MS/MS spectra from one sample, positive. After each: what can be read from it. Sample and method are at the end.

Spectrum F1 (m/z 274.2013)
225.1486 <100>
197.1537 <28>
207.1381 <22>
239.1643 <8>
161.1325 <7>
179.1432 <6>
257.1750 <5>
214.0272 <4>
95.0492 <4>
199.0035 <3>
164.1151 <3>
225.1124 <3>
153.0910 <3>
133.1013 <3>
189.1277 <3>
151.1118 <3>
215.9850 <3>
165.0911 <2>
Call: Ion C14H28NO4+, likely [M+NH4]+ of C14H24O4; structure open. (p = 0.96). Retention time: 17.5 min.

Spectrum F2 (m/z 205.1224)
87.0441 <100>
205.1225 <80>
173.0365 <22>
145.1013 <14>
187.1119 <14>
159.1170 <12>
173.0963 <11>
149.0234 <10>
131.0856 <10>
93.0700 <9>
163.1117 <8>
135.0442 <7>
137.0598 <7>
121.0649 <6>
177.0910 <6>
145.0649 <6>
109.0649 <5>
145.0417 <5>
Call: Ion formula C13H17O2+; adduct and structure open. (p = 0.99). Retention time: 17.5 min.

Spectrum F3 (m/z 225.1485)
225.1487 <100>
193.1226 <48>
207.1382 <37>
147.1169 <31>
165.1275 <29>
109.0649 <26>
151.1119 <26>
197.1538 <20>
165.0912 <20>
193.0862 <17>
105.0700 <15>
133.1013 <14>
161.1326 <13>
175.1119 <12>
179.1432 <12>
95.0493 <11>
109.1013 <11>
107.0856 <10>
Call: Ion formula C13H21O3+; adduct and structure open. (p = 1.00). Retention time: 17.5 min.

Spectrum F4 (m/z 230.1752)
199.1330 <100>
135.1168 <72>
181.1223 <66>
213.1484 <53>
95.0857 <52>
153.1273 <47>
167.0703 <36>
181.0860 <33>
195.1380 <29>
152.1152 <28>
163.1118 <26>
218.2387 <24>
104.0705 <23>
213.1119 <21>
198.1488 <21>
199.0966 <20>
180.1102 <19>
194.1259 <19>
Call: Ion formula C12H24NO3+; adduct and structure open. (p = 1.00). Retention time: 17.5 min.

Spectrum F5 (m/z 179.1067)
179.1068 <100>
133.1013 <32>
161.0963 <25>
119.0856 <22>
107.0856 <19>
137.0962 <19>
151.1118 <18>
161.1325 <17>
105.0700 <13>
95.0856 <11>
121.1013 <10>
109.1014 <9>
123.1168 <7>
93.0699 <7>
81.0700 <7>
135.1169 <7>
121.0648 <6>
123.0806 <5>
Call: Ion formula C11H15O2+; adduct and structure open. (p = 1.00). Retention time: 17.5 min.

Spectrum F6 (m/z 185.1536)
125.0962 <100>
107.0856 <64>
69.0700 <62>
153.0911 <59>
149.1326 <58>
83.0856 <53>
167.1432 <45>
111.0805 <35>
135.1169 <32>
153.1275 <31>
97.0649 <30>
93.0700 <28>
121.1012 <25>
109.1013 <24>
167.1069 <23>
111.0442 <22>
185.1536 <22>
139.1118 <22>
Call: Ion formula C11H21O2+; adduct and structure open. (p = 1.00). Retention time: 17.5 min.

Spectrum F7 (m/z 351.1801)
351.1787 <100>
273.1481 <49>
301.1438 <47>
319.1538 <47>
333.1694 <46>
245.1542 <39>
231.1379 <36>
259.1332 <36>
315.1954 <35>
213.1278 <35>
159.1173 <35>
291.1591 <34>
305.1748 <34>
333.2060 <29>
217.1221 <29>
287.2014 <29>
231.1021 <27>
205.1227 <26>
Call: Ion C19H27O6+, likely [M+H]+ of C19H26O6; structure open. (p = 0.85). Retention time: 17.5 min.

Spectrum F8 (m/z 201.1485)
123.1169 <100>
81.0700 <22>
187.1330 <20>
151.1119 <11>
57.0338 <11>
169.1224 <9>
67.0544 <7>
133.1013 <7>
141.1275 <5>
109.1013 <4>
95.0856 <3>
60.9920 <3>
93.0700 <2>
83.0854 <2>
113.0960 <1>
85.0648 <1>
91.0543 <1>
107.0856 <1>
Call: Ion formula C11H21O3+; adduct and structure open. (p = 1.00). Retention time: 17.6 min.

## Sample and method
Source given for the study: environmental samples
Material: algae extract 5% in marine DOM
Extract: PPL solid-phase extraction
Method: laboratory 24
Dataset: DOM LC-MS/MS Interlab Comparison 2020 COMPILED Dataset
